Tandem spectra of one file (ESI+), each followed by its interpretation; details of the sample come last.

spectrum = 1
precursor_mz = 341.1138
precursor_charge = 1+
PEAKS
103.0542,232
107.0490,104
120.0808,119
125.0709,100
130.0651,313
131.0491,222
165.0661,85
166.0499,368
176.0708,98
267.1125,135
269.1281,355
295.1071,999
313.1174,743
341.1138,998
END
Formula C18H16N2O5 ([M+H]+), rings plus double bonds: 12. No structure assigned. Observed at 2.9 min.
Peak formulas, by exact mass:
- 341.1138 = C18H17N2O5+ (precursor)
- 313.1174 = C17H17N2O4+ (loss of CO)
- 295.1071 = C17H15N2O3+ (loss of CH2O2)
- 269.1281 = C16H17N2O2+ (loss of C2O3)
- 267.1125 = C16H15N2O2+ (loss of C2H2O3)
- 176.0708 = C10H10NO2+
- 166.0499 = C8H8NO3+
- 165.0661 = C8H9N2O2+
- 131.0491 = C9H7O+
- 130.0651 = C9H8N+
- 125.0709 = C6H9N2O+
- 120.0808 = C8H10N+
- 107.0490 = C7H7O+
- 103.0542 = C8H7+

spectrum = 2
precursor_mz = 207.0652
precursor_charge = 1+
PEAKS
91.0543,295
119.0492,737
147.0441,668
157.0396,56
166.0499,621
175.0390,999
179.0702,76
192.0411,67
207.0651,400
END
Level 2: Sinapic acid | C11H12O5 | [M+H-H2O]+ | COc1cc(C=CC(=O)O)cc(OC)c1O. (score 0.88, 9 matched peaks). Observed at 3.0 min.
Peak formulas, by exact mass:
- 207.0651 = C11H11O4+ (precursor)
- 179.0702 = C10H11O3+ (loss of CO)
- 175.0390 = C10H7O3+ (loss of CH4O)
- 147.0441 = C9H7O2+ coumaroyl acylium
- 119.0492 = C8H7O+ (loss of C3H4O3)
- 91.0543 = C7H7+ benzyl/tropylium

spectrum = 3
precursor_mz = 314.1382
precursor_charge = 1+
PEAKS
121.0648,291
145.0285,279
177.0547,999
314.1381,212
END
Ion formula C18H20NO4+; adduct and structure open. Class: Phenols. (p = 1.00). Observed at 3.0 min.
Peak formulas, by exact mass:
- 314.1381 = C18H20NO4+ (precursor)
- 177.0547 = C10H9O3+
- 145.0285 = C9H5O2+
- 121.0648 = C8H9O+

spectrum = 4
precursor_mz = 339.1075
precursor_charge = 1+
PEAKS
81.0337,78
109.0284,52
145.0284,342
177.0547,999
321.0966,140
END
Ion formula C16H19O8+; adduct and structure open. Class: Cinnamic acids and derivatives. (p = 1.00). Observed at 3.0 min.
Peak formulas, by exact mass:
- 321.0966 = C16H17O7+ (loss of H2O)
- 177.0547 = C10H9O3+
- 145.0284 = C9H5O2+
- 109.0284 = C6H5O2+
- 81.0337 = C5H5O+

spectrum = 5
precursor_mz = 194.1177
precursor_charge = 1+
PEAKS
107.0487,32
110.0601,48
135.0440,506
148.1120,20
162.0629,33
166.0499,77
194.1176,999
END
Ion formula C11H16NO2+; adduct and structure open. (p = 0.99). Observed at 3.0 min.
Peak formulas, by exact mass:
- 194.1176 = C11H16NO2+ (precursor)
- 148.1120 = C10H14N+ (loss of CH2O2)
- 135.0440 = C8H7O2+ (loss of C3H9N)
- 110.0601 = C6H8NO+ (loss of C5H8O)
- 107.0487 = C7H7O+ (loss of C4H9NO)

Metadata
Sample origin: Zea mays, Bacillus subtilis
Instrument: Q-Exactive
Preparation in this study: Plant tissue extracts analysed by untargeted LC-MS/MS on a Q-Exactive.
Time: time point T4
Material: seed
Dataset: Corn Time Laps II
